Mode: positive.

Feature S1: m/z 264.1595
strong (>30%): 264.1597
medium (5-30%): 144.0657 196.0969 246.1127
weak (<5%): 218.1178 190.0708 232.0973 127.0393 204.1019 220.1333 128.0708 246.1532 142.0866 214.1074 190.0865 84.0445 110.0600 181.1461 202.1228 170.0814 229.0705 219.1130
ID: Ion formula C15H22NO3+; adduct and structure open. Observed at 1.4 min.
Peak assignments: 84.0445: C4H6NO+ | 110.0600: C6H8NO+ | 127.0393: C6H7O3+ | 128.0708: C6H10NO2+ | 142.0866: C7H12NO2+ | 144.0657: C6H10NO3+ | 170.0814: C8H12NO3+ | 190.0865: C11H12NO2+ | 196.0969: C10H14NO3+ | 202.1228: C13H16NO+ | 204.1019: C12H14NO2+ | 218.1178: C13H16NO2+ | 220.1333: C13H18NO2+ | 264.1597: C15H22NO3+ precursor

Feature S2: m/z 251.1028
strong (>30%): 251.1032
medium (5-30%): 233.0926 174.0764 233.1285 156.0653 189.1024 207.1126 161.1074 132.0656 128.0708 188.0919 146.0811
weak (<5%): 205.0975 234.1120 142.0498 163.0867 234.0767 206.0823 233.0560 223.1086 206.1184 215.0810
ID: Ion formula C12H15N2O4+; adduct and structure open. Observed at 1.4 min.
Peak assignments: 128.0708: C6H10NO2+ | 132.0656: C5H10NO3+ | 142.0498: C6H8NO3+ | 146.0811: C6H12NO3+ | 156.0653: C7H10NO3+ | 161.1074: C10H13N2+ | 163.0867: C9H11N2O+ | 174.0764: C7H12NO4+ | 189.1024: C11H13N2O+ | 205.0975: C11H13N2O2+ | 206.0823: C11H12NO3+ | 207.1126: C11H15N2O2+ | 215.0810: C12H11N2O2+ | 223.1086: C11H15N2O3+ | 233.0926: C12H13N2O3+ | 234.0767: C12H12NO4+ | 251.1032: C12H15N2O4+ precursor

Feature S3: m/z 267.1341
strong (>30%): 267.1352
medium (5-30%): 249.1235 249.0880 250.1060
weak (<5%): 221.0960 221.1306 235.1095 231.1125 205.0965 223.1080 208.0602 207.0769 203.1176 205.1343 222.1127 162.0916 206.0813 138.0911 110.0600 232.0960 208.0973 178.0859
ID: Ion formula C13H19N2O4+; adduct and structure open. Observed at 1.5 min.
Peak assignments: 110.0600: C6H8NO+ | 138.0911: C8H12NO+ | 162.0916: C10H12NO+ | 178.0859: C10H12NO2+ | 203.1176: C12H15N2O+ | 205.0965: C11H13N2O2+ | 205.1343: C12H17N2O+ | 206.0813: C11H12NO3+ | 207.0769: C10H11N2O3+ | 208.0602: C10H10NO4+ | 208.0973: C11H14NO3+ | 222.1127: C12H16NO3+ | 223.1080: C11H15N2O3+ | 231.1125: C13H15N2O2+ | 249.1235: C13H17N2O3+ | 267.1352: C13H19N2O4+ precursor

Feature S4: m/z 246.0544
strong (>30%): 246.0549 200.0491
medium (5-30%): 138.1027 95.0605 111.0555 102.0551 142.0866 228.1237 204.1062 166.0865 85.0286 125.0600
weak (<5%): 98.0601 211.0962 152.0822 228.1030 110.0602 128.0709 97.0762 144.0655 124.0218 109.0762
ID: Best ion formula, uncertain: C8H12N3O4S+. Observed at 1.5 min.
Peak assignments: 85.0286: C4H5O2+ | 95.0605: C5H7N2+ | 97.0762: C5H9N2+ | 98.0601: C5H8NO+ | 102.0551: C4H8NO2+ | 109.0762: C6H9N2+ | 110.0602: C6H8NO+ | 111.0555: C5H7N2O+ | 124.0218: C6H6NS+ | 125.0600: C7H9O2+ | 128.0709: C6H10NO2+ | 138.1027: C7H12N3+ | 142.0866: C7H12NO2+ | 144.0655: C6H10NO3+ | 152.0822: C7H10N3O+ | 200.0491: C7H10N3O2S+ | 246.0549: C8H12N3O4S+ precursor

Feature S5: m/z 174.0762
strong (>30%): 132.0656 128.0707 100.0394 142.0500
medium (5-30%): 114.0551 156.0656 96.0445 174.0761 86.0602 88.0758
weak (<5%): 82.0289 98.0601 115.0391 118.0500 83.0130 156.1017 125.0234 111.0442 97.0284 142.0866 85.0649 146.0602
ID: Ion C7H12NO4+, likely [M+H]+ of C7H11NO4; structure open. Observed at 1.5 min.
Peak assignments: 86.0602: C4H8NO+ | 88.0758: C4H10NO+ | 96.0445: C5H6NO+ | 100.0394: C4H6NO2+ | 114.0551: C5H8NO2+ | 128.0707: C6H10NO2+ | 132.0656: C5H10NO3+ | 142.0500: C6H8NO3+ | 156.0656: C7H10NO3+ | 174.0761: C7H12NO4+ precursor

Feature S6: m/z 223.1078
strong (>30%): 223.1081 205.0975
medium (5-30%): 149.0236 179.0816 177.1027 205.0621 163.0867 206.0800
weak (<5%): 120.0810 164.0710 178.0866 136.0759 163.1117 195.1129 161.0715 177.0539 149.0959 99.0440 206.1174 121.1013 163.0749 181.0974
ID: Ion formula C11H15N2O3+; adduct and structure open. Observed at 1.6 min.
Peak assignments: 99.0440: C5H7O2+ | 120.0810: C8H10N+ | 121.1013: C9H13+ | 136.0759: C8H10NO+ | 149.0236: C8H5O3+ | 149.0959: C10H13O+ | 161.0715: C9H9N2O+ | 163.0749: C10H11O2+ | 163.0867: C9H11N2O+ | 164.0710: C9H10NO2+ | 177.0539: C10H9O3+ | 177.1027: C10H13N2O+ | 178.0866: C10H12NO2+ | 179.0816: C9H11N2O2+ | 181.0974: C9H13N2O2+ | 195.1129: C10H15N2O2+ | 205.0975: C11H13N2O2+ | 223.1081: C11H15N2O3+ precursor

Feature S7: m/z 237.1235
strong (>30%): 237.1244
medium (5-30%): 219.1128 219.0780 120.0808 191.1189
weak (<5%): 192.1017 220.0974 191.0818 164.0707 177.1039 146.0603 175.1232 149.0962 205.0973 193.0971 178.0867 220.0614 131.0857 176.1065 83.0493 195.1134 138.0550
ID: Ion formula C12H17N2O3+; adduct and structure open. Observed at 1.6 min.
Peak assignments: 83.0493: C5H7O+ | 120.0808: C8H10N+ | 131.0857: C10H11+ | 138.0550: C7H8NO2+ | 146.0603: C9H8NO+ | 149.0962: C10H13O+ | 164.0707: C9H10NO2+ | 175.1232: C11H15N2+ | 176.1065: C11H14NO+ | 178.0867: C10H12NO2+ | 191.0818: C10H11N2O2+ | 191.1189: C11H15N2O+ | 192.1017: C11H14NO2+ | 193.0971: C10H13N2O2+ | 195.1134: C10H15N2O2+ | 205.0973: C11H13N2O2+ | 219.1128: C12H15N2O2+ | 220.0974: C12H14NO3+ | 237.1244: C12H17N2O3+ precursor

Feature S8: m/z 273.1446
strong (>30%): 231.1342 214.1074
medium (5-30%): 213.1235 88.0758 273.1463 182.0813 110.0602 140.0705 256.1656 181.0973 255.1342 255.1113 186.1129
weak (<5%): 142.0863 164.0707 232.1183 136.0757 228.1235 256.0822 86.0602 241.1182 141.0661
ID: Ion formula C12H21N2O5+; adduct and structure open. Observed at 1.6 min.
Peak assignments: 88.0758: C4H10NO+ | 110.0602: C6H8NO+ | 140.0705: C7H10NO2+ | 142.0863: C7H12NO2+ | 181.0973: C9H13N2O2+ | 182.0813: C9H12NO3+ | 186.1129: C9H16NO3+ | 213.1235: C10H17N2O3+ | 214.1074: C10H16NO4+ | 231.1342: C10H19N2O4+ | 255.1342: C12H19N2O4+ | 273.1463: C12H21N2O5+ precursor

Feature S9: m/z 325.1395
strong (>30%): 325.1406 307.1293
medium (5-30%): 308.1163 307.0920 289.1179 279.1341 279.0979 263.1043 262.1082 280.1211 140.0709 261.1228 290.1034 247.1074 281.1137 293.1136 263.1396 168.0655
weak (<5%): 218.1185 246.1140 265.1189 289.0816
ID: Ion formula C15H21N2O6+; adduct and structure open. Observed at 1.7 min.
Peak assignments: 140.0709: C7H10NO2+ | 168.0655: C8H10NO3+ | 218.1185: C13H16NO2+ | 247.1074: C13H15N2O3+ | 261.1228: C14H17N2O3+ | 262.1082: C14H16NO4+ | 263.1396: C14H19N2O3+ | 265.1189: C13H17N2O4+ | 279.0979: C13H15N2O5+ | 279.1341: C14H19N2O4+ | 281.1137: C13H17N2O5+ | 289.1179: C15H17N2O4+ | 290.1034: C15H16NO5+ | 293.1136: C14H17N2O5+ | 307.1293: C15H19N2O5+ | 325.1406: C15H21N2O6+ precursor

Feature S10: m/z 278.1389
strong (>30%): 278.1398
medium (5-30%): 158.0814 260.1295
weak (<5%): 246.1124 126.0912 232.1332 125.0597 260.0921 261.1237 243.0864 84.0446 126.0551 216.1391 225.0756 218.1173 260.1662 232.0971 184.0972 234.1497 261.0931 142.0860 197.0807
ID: Ion formula C15H20NO4+; adduct and structure open. Observed at 1.7 min.
Peak assignments: 84.0446: C4H6NO+ | 125.0597: C7H9O2+ | 126.0551: C6H8NO2+ | 126.0912: C7H12NO+ | 142.0860: C7H12NO2+ | 158.0814: C7H12NO3+ | 184.0972: C9H14NO3+ | 197.0807: C10H13O4+ | 216.1391: C14H18NO+ | 218.1173: C13H16NO2+ | 232.0971: C13H14NO3+ | 232.1332: C14H18NO2+ | 234.1497: C14H20NO2+ | 246.1124: C14H16NO3+ | 278.1398: C15H20NO4+ precursor

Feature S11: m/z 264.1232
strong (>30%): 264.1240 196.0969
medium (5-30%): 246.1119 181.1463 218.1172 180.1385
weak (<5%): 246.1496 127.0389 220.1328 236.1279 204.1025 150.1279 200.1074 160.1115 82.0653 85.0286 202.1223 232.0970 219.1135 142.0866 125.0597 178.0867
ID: Ion C14H18NO4+, likely [M+H]+ of C14H17NO4; structure open. Observed at 1.8 min.
Peak assignments: 82.0653: C5H8N+ | 85.0286: C4H5O2+ | 125.0597: C7H9O2+ | 127.0389: C6H7O3+ | 142.0866: C7H12NO2+ | 150.1279: C10H16N+ | 160.1115: C11H14N+ | 178.0867: C10H12NO2+ | 180.1385: C11H18NO+ | 196.0969: C10H14NO3+ | 200.1074: C13H14NO+ | 202.1223: C13H16NO+ | 204.1025: C12H14NO2+ | 218.1172: C13H16NO2+ | 220.1328: C13H18NO2+ | 232.0970: C13H14NO3+ | 236.1279: C13H18NO3+ | 246.1119: C14H16NO3+ | 264.1240: C14H18NO4+ precursor

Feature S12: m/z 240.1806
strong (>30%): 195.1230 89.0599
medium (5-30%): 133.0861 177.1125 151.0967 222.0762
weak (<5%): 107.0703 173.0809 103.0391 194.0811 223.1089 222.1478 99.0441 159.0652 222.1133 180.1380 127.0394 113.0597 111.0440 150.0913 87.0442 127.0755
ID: Ion C10H26NO5+, likely [M+NH4]+ of C10H22O5; structure open. Observed at 1.8 min.
Peak assignments: 89.0599: C4H9O2+ | 107.0703: C4H11O3+ | 151.0967: C6H15O4+ | 177.1125: C8H17O4+ | 195.1230: C8H19O5+
Chance of each structure for C10H22O5 [M+NH4]+: 3,6,9,12-Tetraoxatetradecan-1-ol, CCOCCOCCOCCOCCO: 43% | none of these: 57%

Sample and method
Source given for the study: Ocean Environmental Samples
Instrument: Q Exactive
This injection: method: Q Exactive
Study: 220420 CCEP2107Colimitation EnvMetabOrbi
Tags: Ocean
